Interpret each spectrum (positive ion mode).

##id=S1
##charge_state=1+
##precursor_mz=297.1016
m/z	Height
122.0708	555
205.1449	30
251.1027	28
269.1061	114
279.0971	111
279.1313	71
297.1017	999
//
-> Ion formula C12H17N4O3S+; adduct and structure open. Class: Diazines. Confidence 0.98. Eluted at 39 s.
Fragment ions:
  122.0708: C6H8N3+ (loss of C6H9NO3S)
  205.1449: C11H17N4+ (loss of CO3S)
  269.1061: C11H17N4O2S+ (loss of CO)
  297.1017: C12H17N4O3S+ precursor

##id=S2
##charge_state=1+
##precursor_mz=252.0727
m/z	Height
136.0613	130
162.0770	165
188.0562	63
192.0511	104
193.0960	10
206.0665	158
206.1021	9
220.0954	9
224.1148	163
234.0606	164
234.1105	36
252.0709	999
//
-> Ion C9H10N5O4+, likely [M+H]+ of C9H9N5O4; structure open. Class: Carboxylic acids and derivatives. Confidence 0.98. Eluted at 51 s.
Fragment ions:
  136.0613: C5H6N5+ (loss of C4H4O4)
  162.0770: C7H8N5+ (loss of C2H2O4)
  188.0562: C8H6N5O+ (loss of CH2O2 + H2O)
  192.0511: C7H6N5O2+ (loss of C2H4O2)
  206.0665: C8H8N5O2+ (loss of CH2O2)
  234.0606: C9H8N5O3+ (loss of H2O)
  252.0709: C9H10N5O4+ precursor
Chance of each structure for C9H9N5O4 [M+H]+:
  2-(9H-purin-6-ylamino)butanedioic acid, O=C(O)CC(Nc1ncnc2[nH]cnc12)C(=O)O (48%)
  O=C(O)CC(N=c1ncnc2[nH][nH]cc1-2)C(=O)O (in silico) (3%)
  something else (49%)

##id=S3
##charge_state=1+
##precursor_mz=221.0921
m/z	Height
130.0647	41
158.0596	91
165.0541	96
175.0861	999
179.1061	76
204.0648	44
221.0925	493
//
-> Ion formula C11H13N2O3+; adduct and structure open. Confidence 1.00. Eluted at 85 s.
Fragment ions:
  130.0647: C9H8N+ (loss of C2H5NO3)
  158.0596: C10H8NO+ (loss of CH5NO2)
  165.0541: C9H9O3+ (loss of C2H4N2)
  175.0861: C10H11N2O+ (loss of CH2O2)
  204.0648: C11H10NO3+ (loss of NH3)
  221.0925: C11H13N2O3+ precursor

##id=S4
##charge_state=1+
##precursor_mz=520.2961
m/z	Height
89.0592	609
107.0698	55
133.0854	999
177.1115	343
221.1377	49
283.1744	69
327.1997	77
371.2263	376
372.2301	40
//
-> Ion C21H46NO13+, likely [M+NH4]+ of C21H42O13; structure open. Class: Organooxygen compounds. Confidence 0.92. Eluted at 190 s.
Fragment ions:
  89.0592: C4H9O2+
  107.0698: C4H11O3+
  133.0854: C6H13O3+
  177.1115: C8H17O4+
  221.1377: C10H21O5+
  283.1744: C12H27O7+
  327.1997: C14H31O8+ (loss of C7H15NO5)
  371.2263: C16H35O9+ (loss of C5H11NO4)
Chance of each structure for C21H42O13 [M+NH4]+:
  OCCOCCOCCOCCOCCOCCOCCOCCOC1OCC(O)C(O)C1O (in silico) (10%)
  OCCOCCOCCOCCOCCOCCOCCOCCOC1OC(CO)C(O)C1O (in silico) (5%)
  something else (85%)

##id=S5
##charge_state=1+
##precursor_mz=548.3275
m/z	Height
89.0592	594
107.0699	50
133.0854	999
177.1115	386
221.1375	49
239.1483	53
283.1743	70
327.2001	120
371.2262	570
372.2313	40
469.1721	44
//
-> Ion C23H50NO13+, likely [M+NH4]+ of C23H46O13; structure open. Class: Carboxylic acids and derivatives. Confidence 0.92. Eluted at 190 s.
Fragment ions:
  89.0592: C4H9O2+
  107.0699: C4H11O3+
  133.0854: C6H13O3+
  177.1115: C8H17O4+
  221.1375: C10H21O5+
  239.1483: C10H23O6+
  283.1743: C12H27O7+
  327.2001: C14H31O8+
  371.2262: C16H35O9+ (loss of C7H15NO4)
Chance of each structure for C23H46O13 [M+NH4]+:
  O=C(O)CCOCCOCCOCCOCCOCCOCCOCCOCCOCCOCCO (20%)
  COC(=O)COCCOCCOCCOCCOCCOCCOCCOCCOCCOCCO (12%)
  O=COCCOCCOCCOCCOCCOCCOCCOCCOCCOCCOCCO (in silico) (11%)
  something else (57%)

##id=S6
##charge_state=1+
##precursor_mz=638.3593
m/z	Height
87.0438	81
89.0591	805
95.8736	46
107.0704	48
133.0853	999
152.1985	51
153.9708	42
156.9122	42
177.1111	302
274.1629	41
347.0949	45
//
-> Ion C26H56NO16+, likely [M+NH4]+ of C26H52O16; structure open. Class: Organooxygen compounds. Confidence 0.94. Eluted at 205 s.
Fragment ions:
  87.0438: C4H7O2+
  89.0591: C4H9O2+
  107.0704: C4H11O3+
  133.0853: C6H13O3+
  177.1111: C8H17O4+
  274.1629: C13H24NO5+
  347.0949: C14H19O10+
Chance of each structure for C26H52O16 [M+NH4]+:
  OCCOCCOCCOCCOCCOCCOCCOCCOCCOCCOC1OC(CO)C(O)C(O)C1O (in silico) (18%)
  OCCOCCOCCOCCOCCOCCOCCOCCOCCOCCOCC1OC(O)C(O)C(O)C1O (4%)
  something else (78%)

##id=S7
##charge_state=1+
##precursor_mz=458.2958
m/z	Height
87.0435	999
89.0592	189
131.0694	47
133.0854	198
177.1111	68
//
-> Ion C20H44NO10+, likely [M+NH4]+ of C20H40O10; structure open. Confidence 0.95. Eluted at 247 s.
Fragment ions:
  87.0435: C4H7O2+
  89.0592: C4H9O2+
  131.0694: C6H11O3+
  133.0854: C6H13O3+
  177.1111: C8H17O4+
Chance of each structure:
  CCOCCOCCOCCOCCOCCOCCOCCOCCOC(C)=O as [M+NH4]+ (10%)
  NCCOCCOCCOCCOCCOCCOCCOCCOCCOCCO as [M+H]+ (4%)
  something else (86%)

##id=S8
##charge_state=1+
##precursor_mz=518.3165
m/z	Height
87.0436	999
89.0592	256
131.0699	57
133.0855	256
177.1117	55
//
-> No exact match. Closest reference: undecaethylene glycol, OCCOCCOCCOCCOCCOCCOCCOCCOCCOCCOCCO ([M+NH4]+ 520.3328), shifted by -2.0157 (-H2). That gives C22H44O12 ([M+NH4]+). Reads as two fewer hydrogens (one more ring or double bond). The formula is firmer than the structure. Eluted at 268 s.
Fragment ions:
  87.0436: C4H7O2+
  89.0592: C4H9O2+
  131.0699: C6H11O3+
  133.0855: C6H13O3+
  177.1117: C8H17O4+

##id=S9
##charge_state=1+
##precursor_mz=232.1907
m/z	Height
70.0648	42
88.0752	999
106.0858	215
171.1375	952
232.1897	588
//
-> Ion C12H26NO3+, likely [M+H]+ of C12H25NO3; structure open. Class: Fatty Acyls. Confidence 1.00. Eluted at 316 s.
Fragment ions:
  70.0648: C4H8N+ (loss of C8H18O3)
  88.0752: C4H10NO+ (loss of C8H16O2)
  106.0858: C4H12NO2+ (loss of C8H14O)
  171.1375: C10H19O2+ (loss of C2H7NO)
  232.1897: C12H26NO3+ precursor
Chance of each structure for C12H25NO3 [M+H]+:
  N,N-bis(2-hydroxyethyl)octanamide, CCCCCCCC(=O)N(CCO)CCO (41%)
  2-(2-hydroxyethylamino)ethyl octanoate, CCCCCCCC(=O)OCCNCCO (20%)
  something else (39%)

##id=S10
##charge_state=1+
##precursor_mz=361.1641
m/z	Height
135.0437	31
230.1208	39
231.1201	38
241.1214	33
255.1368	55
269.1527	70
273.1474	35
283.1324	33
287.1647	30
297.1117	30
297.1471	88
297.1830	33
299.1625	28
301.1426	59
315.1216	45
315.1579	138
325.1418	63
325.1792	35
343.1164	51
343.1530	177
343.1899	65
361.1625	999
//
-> Ion formula C20H25O6+; adduct and structure open. Confidence 0.99. Eluted at 321 s.
Fragment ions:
  135.0437: C8H7O2+
  241.1214: C16H17O2+ (loss of C4H8O4)
  255.1368: C17H19O2+ (loss of C3H6O4)
  269.1527: C18H21O2+ (loss of C2H4O4)
  273.1474: C17H21O3+ (loss of C3H4O3)
  283.1324: C18H19O3+ (loss of C2H6O3)
  297.1117: C18H17O4+ (loss of C2H8O2)
  297.1471: C19H21O3+ (loss of CH2O2 + H2O)
  299.1625: C19H23O3+ (loss of CH2O3)
  301.1426: C18H21O4+ (loss of C2H4O2)
  315.1216: C18H19O5+ (loss of C2H6O)
  315.1579: C19H23O4+ (loss of CH2O2)
  325.1418: C20H21O4+ (loss of 2 H2O)
  343.1530: C20H23O5+ (loss of H2O)
  361.1625: C20H25O6+ precursor

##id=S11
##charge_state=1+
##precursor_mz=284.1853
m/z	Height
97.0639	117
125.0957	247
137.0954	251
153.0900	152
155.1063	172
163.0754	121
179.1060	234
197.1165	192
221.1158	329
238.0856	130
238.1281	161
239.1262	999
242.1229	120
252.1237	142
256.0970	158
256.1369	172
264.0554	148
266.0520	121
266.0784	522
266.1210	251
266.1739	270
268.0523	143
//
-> Ion formula C15H26NO4+; adduct and structure open. Confidence 0.99. Eluted at 324 s.
Fragment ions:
  97.0639: C6H9O+ (loss of C9H17NO3)
  125.0957: C8H13O+ (loss of C7H13NO3)
  137.0954: C9H13O+ (loss of C6H13NO3)
  153.0900: C9H13O2+ (loss of C6H13NO2)
  155.1063: C9H15O2+ (loss of C6H11NO2)
  179.1060: C11H15O2+ (loss of C4H11NO2)
  197.1165: C11H17O3+ (loss of C4H9NO)
  221.1158: C13H17O3+ (loss of C2H9NO)
  239.1262: C13H19O4+ (loss of C2H7N)
  266.1739: C15H24NO3+ (loss of H2O)

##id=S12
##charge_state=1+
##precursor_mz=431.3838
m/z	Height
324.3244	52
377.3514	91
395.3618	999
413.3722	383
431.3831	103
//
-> Ion C24H51N2O4+, likely [M+H]+ of C24H50N2O4; structure open. Confidence 0.89. Eluted at 352 s.
Fragment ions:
  324.3244: C21H42NO+ (loss of C3H9NO3)
  377.3514: C24H45N2O+ (loss of 3 H2O)
  395.3618: C24H47N2O2+ (loss of 2 H2O)
  413.3722: C24H49N2O3+ (loss of H2O)
  431.3831: C24H51N2O4+ precursor

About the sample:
Source given for the study: environmental samples
Instrument: LTQ Orbitrap Elite
Latitude and longitude as deposited: 32.54 N, 117.13 W
Material: seawater or river water
Extract: PPL solid-phase extraction
Setting: surf zone
Site: Border Field
Method: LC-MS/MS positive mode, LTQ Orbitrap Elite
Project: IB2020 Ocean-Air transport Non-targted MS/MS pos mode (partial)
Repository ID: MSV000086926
